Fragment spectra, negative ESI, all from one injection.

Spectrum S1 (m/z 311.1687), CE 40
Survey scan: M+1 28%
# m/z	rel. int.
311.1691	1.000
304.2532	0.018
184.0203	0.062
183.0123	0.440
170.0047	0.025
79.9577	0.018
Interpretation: Likely formula C17H28O3S ([M-H]-, ion C17H27O3S-). Likely class: Benzene and substituted derivatives. Observed at 4.7 min.
Assigned peaks: 183.0123 C8H7O3S-; 184.0203 C8H8O3S-•; 311.1691 precursor
Chance of each structure for C17H28O3S [M-H]-: 4-undecan-3-ylbenzenesulfonic acid, CCCCCCCCC(CC)c1ccc(S(=O)(=O)O)cc1: 13%; 4-undecan-6-ylbenzenesulfonic acid, CCCCCC(CCCCC)c1ccc(S(=O)(=O)O)cc1: 11%; C11-LAS, CCCCCCC(CCCC)c1ccc(S(=O)(=O)O)cc1: 7%; 4-undecan-2-ylbenzenesulfonic acid, CCCCCCCCCC(C)c1ccc(S(=O)(=O)O)cc1: 7%; none of these: 62%

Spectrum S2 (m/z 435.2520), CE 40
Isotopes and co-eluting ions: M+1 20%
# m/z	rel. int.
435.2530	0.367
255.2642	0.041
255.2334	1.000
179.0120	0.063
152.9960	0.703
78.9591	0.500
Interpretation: Ion formula C21H40O7P-; adduct and structure open. Likely class: Glycerophospholipids. Observed at 4.7 min.
Assigned peaks: 78.9591 O3P-; 152.9960 C3H6O5P-; 179.0120 C5H8O5P-; 255.2334 C16H31O2-; 435.2530 precursor

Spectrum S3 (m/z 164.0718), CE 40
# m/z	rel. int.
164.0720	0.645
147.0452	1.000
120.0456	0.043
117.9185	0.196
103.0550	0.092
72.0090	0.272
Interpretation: Best structure, with high confidence: Phenylalanine, NC(Cc1ccccc1)C(=O)O (C9H11NO2, [M-H]-). Likely class: Carboxylic acids and derivatives. Observed at 5.0 min.
Assigned peaks: 72.0090 C2H2NO2- loss of C7H8; 103.0550 C8H7- loss of CH3NO2; 120.0456 C7H6NO- loss of C2H4O; 147.0452 C9H7O2- loss of NH3; 164.0720 precursor
Chance of each structure for C9H11NO2 [M-H]-: Phenylalanine, NC(Cc1ccccc1)C(=O)O: 95%; none of these: 5%

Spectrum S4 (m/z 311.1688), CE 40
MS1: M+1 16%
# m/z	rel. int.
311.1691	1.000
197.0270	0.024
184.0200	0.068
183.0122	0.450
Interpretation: Likely formula C17H28O3S ([M-H]-, ion C17H27O3S-). Likely class: Benzene and substituted derivatives. Observed at 4.9 min.
Assigned peaks: 183.0122 C8H7O3S-; 184.0200 C8H8O3S-•; 197.0270 C9H9O3S-; 311.1691 precursor
Chance of each structure for C17H28O3S [M-H]-: 4-undecan-3-ylbenzenesulfonic acid, CCCCCCCCC(CC)c1ccc(S(=O)(=O)O)cc1: 13%; 4-undecan-6-ylbenzenesulfonic acid, CCCCCC(CCCCC)c1ccc(S(=O)(=O)O)cc1: 11%; C11-LAS, CCCCCCC(CCCC)c1ccc(S(=O)(=O)O)cc1: 7%; 4-undecan-2-ylbenzenesulfonic acid, CCCCCCCCCC(C)c1ccc(S(=O)(=O)O)cc1: 7%; none of these: 62%

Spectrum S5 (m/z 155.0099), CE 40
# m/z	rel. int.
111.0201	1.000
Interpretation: Likely formula C5H4N2O4 ([M-H]-, ion C5H3N2O4-). Observed at 4.6 min.
Assigned peaks: 111.0201 C4H3N2O2- loss of CO2
Chance of each structure for C5H4N2O4 [M-H]-: Orotic acid, O=C(O)c1cc(O)nc(O)n1: 8%; 2,4-dihydroxypyrimidine-5-carboxylic acid, O=C(O)c1c[nH]c(=O)[nH]c1=O: 4%; 1H-pyrazole-3,5-dicarboxylic acid, O=C(O)c1cc(C(=O)O)[nH]n1: 3%; none of these: 85%

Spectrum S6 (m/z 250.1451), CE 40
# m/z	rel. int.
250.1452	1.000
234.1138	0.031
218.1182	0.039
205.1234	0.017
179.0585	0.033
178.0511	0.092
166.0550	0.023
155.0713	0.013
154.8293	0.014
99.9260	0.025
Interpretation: Likely formula C14H21NO3 ([M-H]-, ion C14H20NO3-). Observed at 4.7 min.
Assigned peaks: 155.0713 C8H11O3- loss of C6H9N; 178.0511 C9H8NO3- loss of C5H12; 179.0585 C9H9NO3-•; 205.1234 C13H17O2- loss of CH3NO; 218.1182 C13H16NO2- loss of CH4O; 234.1138 C13H16NO3- loss of CH4; 250.1452 precursor

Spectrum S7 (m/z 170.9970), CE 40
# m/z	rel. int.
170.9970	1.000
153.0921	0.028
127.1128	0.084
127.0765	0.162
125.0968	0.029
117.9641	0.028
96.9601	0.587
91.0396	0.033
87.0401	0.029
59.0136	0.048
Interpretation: Ion formula C3H7O6S-; adduct and structure open. Likely class: Organic sulfuric acids and derivatives. Observed at 4.6 min.
Assigned peaks: 59.0136 C2H3O2-; 91.0396 C3H7O3- loss of SO3; 96.9601 HO4S- loss of C3H6O2; 170.9970 precursor

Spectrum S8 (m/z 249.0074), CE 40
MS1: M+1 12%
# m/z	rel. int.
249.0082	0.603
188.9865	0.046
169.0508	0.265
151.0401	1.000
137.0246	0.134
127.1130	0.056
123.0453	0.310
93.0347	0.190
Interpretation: Likely formula C8H10O7S ([M-H]-, ion C8H9O7S-). Likely class: Organic sulfuric acids and derivatives. Observed at 5.0 min.
Assigned peaks: 93.0347 C6H5O-; 123.0453 C7H7O2-; 137.0246 C7H5O3-; 151.0401 C8H7O3- loss of H2O4S; 169.0508 C8H9O4- loss of SO3; 188.9865 C6H5O5S- loss of C2H4O2; 249.0082 precursor
Chance of each structure for C8H10O7S [M-H]-: O=S(=O)(O)Oc1cc(C(O)CO)ccc1O (in silico): 9%; 3,4-Dihydroxyphenylglycol O-sulfate, O=S(=O)(O)Oc1ccc(C(O)CO)cc1O: 9%; none of these: 82%

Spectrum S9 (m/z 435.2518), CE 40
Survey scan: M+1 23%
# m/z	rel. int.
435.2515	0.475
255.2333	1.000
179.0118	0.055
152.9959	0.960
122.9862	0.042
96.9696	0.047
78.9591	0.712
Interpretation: Ion formula C21H40O7P-; adduct and structure open. Likely class: Glycerophospholipids. Observed at 4.5 min.
Assigned peaks: 78.9591 O3P-; 96.9696 H2O4P-; 122.9862 C2H4O4P-; 152.9959 C3H6O5P-; 179.0118 C5H8O5P-; 255.2333 C16H31O2-; 435.2515 precursor

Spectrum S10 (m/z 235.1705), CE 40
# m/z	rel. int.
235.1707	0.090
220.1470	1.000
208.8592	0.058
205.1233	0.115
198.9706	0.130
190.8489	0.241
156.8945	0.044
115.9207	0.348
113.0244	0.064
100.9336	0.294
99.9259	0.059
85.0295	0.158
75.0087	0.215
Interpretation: Likely formula C15H24O2 ([M-H]-, ion C15H23O2-). Observed at 5.0 min.
Assigned peaks: 85.0295 C4H5O2-; 205.1233 C13H17O2- loss of C2H6; 220.1470 C14H20O2-•; 235.1707 precursor
Chance of each structure for C15H24O2 [M-H]-: 2,6-di-tert-butyl-4-methoxyphenol, COc1cc(C(C)(C)C)c(O)c(C(C)(C)C)c1: 19%; 2,5-Di-tert-butyl-4-methoxyphenol, COc1cc(C(C)(C)C)c(O)cc1C(C)(C)C: 11%; 3,5-ditert-butyl-4-methoxyphenol, COc1c(C(C)(C)C)cc(O)cc1C(C)(C)C: 5%; none of these: 65%

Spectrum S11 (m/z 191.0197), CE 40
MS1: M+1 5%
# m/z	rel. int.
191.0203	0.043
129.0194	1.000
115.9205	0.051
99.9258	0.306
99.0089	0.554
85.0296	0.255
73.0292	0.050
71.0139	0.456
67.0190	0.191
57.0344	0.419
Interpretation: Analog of Hydroxycitric acid lactone (O=C1CC(O)(C(=O)O)C(C(=O)O)O1); mass difference +2.0157, +H2. That gives C6H8O7 ([M-H]-). Treat the relationship as a lead only. Observed at 4.8 min.
Assigned peaks: 57.0344 C3H5O-; 71.0139 C3H3O2-; 73.0292 C3H5O2-; 85.0296 C4H5O2-; 99.0089 C4H3O3- loss of C2H4O4; 129.0194 C5H5O4- loss of CH2O3; 191.0203 precursor

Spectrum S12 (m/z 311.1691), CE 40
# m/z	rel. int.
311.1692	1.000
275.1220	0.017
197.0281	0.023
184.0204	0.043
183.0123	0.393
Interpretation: Likely formula C17H28O3S ([M-H]-, ion C17H27O3S-). Likely class: Benzene and substituted derivatives. Observed at 4.5 min.
Assigned peaks: 183.0123 C8H7O3S-; 184.0204 C8H8O3S-•; 197.0281 C9H9O3S-; 311.1692 precursor
Chance of each structure for C17H28O3S [M-H]-: 4-undecan-3-ylbenzenesulfonic acid, CCCCCCCCC(CC)c1ccc(S(=O)(=O)O)cc1: 13%; 4-undecan-6-ylbenzenesulfonic acid, CCCCCC(CCCCC)c1ccc(S(=O)(=O)O)cc1: 11%; C11-LAS, CCCCCCC(CCCC)c1ccc(S(=O)(=O)O)cc1: 7%; 4-undecan-2-ylbenzenesulfonic acid, CCCCCCCCCC(C)c1ccc(S(=O)(=O)O)cc1: 7%; none of these: 62%

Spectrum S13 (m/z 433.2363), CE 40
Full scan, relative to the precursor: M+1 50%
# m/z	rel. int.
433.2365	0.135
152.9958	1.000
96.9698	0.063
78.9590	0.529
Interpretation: Likely formula C21H39O7P ([M-H]-, ion C21H38O7P-). Likely class: Glycerophospholipids. Observed at 4.8 min.
Assigned peaks: 78.9590 O3P-; 96.9698 H2O4P-; 152.9958 C3H6O5P-; 433.2365 precursor

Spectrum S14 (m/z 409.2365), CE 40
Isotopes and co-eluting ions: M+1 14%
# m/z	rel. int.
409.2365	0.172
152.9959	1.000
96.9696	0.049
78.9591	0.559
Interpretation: Ion formula C19H38O7P-; adduct and structure open. Likely class: Glycerophospholipids. Observed at 4.7 min.
Assigned peaks: 78.9591 O3P-; 96.9696 H2O4P-; 152.9959 C3H6O5P-; 409.2365 precursor

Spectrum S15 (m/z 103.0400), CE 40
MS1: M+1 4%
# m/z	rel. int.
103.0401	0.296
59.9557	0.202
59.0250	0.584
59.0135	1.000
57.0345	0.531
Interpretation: Ion formula C4H7O3-; adduct and structure open. Observed at 4.8 min.
Assigned peaks: 57.0345 C3H5O- loss of CH2O2; 59.0135 C2H3O2- loss of C2H4O; 103.0401 precursor

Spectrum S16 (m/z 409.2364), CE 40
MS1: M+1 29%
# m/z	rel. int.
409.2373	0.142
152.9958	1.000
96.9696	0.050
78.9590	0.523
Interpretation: Ion formula C19H38O7P-; adduct and structure open. Observed at 4.9 min.
Assigned peaks: 78.9590 O3P-; 96.9696 H2O4P-; 152.9958 C3H6O5P-; 409.2373 precursor

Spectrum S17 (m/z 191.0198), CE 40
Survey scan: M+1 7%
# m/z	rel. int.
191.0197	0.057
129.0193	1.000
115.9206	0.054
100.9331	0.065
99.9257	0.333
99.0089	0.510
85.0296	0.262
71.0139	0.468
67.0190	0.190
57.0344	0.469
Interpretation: Likely formula C6H8O7 ([M-H]-, ion C6H7O7-). Observed at 4.9 min.
Assigned peaks: 57.0344 C3H5O-; 67.0190 C4H3O-; 71.0139 C3H3O2-; 85.0296 C4H5O2-; 99.0089 C4H3O3- loss of C2H4O4; 129.0193 C5H5O4- loss of CH2O3; 191.0197 precursor
Chance of each structure for C6H8O7 [M-H]-: Citric acid, O=C(O)CC(O)(CC(=O)O)C(=O)O: 30%; O=C(O)C1(O)C(=O)OC(CO)C1O: 8%; Isocitric acid, O=C(O)CC(C(=O)O)C(O)C(=O)O: 7%; galactaro-1,5-lactone, O=C1OC(C(=O)O)C(O)C(O)C1O: 6%; O=C(O)C(O)C1OC(O)C(=O)C1O (in silico): 3%; none of these: 46%

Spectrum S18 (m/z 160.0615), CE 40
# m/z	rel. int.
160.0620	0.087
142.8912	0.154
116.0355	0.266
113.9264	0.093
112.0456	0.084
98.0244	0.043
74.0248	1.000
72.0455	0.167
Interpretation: Level 3: C6H11NO4 | [M-H]- | CC(=O)NC(C(=O)O)C(C)O or isomer. Observed at 4.5 min.
Assigned peaks: 72.0455 C3H6NO- loss of C3H4O3; 74.0248 C2H4NO2- loss of C4H6O2; 98.0244 C4H4NO2- loss of C2H6O2; 116.0355 C4H6NO3- loss of C2H4O; 160.0620 precursor

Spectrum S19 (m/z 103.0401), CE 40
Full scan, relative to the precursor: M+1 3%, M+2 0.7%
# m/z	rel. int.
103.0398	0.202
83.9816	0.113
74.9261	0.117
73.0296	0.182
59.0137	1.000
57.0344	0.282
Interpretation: Ion formula C4H7O3-; adduct and structure open. Likely class: Organooxygen compounds. Observed at 4.7 min.
Assigned peaks: 57.0344 C3H5O- loss of CH2O2; 59.0137 C2H3O2- loss of C2H4O; 73.0296 C3H5O2- loss of CH2O; 103.0398 precursor

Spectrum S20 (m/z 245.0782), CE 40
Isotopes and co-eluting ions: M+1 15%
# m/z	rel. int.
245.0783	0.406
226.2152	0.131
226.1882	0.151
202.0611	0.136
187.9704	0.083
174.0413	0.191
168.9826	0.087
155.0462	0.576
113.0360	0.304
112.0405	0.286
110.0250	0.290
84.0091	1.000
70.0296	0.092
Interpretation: [M-H]- of C9H14N2O6. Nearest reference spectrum 5,6-Dihydrouridine, C1(O)C(CO)OC(N2CCC(=O)NC2=O)C1O; the fit is partial, so an isomer is as likely. Observed at 4.7 min.
Assigned peaks: 84.0091 C3H2NO2-; 110.0250 C5H4NO2-; 112.0405 C5H6NO2-; 113.0360 C4H5N2O2-; 155.0462 C6H7N2O3- loss of C3H6O3; 174.0413 C6H8NO5- loss of C3H5NO; 245.0783 precursor

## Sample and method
MS platform: Thermo Q Exactive HF-X Orbitrap
Method: negative ion data-dependent MS/MS
Run type: pooled QC
Run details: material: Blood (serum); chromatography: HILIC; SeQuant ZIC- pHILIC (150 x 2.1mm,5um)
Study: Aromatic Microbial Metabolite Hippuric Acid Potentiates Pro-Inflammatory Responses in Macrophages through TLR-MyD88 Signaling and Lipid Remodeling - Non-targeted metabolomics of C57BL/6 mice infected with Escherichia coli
